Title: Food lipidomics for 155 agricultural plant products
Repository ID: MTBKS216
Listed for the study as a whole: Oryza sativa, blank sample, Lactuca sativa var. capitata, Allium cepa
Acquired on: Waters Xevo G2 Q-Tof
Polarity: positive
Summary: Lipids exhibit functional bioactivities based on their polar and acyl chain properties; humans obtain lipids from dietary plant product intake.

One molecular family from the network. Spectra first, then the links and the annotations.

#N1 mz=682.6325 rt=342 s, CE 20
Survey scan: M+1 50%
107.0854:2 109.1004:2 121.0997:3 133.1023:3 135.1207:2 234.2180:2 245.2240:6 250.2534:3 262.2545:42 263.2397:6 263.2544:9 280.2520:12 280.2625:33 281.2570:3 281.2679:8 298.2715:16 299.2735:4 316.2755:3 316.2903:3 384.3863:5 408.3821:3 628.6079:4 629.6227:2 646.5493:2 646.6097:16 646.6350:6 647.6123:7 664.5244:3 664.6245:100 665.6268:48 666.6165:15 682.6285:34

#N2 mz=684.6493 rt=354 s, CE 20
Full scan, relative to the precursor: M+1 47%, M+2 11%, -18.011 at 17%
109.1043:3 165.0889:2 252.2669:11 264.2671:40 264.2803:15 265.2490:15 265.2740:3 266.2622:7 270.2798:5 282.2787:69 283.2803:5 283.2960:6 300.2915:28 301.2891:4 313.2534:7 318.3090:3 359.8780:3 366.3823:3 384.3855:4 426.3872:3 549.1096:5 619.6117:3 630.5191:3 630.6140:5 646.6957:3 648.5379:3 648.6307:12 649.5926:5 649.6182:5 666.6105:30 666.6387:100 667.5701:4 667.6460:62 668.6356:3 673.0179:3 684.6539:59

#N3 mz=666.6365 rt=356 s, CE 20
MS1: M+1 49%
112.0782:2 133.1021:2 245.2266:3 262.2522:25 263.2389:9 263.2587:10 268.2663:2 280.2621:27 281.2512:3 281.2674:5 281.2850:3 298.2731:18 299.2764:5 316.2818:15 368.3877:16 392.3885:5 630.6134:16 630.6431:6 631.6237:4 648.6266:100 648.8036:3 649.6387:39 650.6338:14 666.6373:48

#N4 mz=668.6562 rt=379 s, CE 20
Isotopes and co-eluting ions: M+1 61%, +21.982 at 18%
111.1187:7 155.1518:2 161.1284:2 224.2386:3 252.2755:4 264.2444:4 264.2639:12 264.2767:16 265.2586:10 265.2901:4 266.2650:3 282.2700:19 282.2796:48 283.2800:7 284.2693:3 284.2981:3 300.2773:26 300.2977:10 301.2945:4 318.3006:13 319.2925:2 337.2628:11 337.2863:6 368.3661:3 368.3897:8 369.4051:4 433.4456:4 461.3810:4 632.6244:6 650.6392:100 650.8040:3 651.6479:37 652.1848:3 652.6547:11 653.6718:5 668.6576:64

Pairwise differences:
N1 = N3 +O (15.9959)
N2 = N1 +H2 (2.0168)
N4 = N3 +H2 (2.0196)

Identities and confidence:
N1: Likely formula C42H83NO5 ([M+H]+, ion C42H84NO5+). Class: Sphingolipids.
N3: Composition C42H84NO4+; not identified further. May be an in-source fragment of N2.
N2: Composition C42H86NO5+; not identified further.
N4: Likely formula C42H85NO4 ([M+H]+, ion C42H86NO4+).
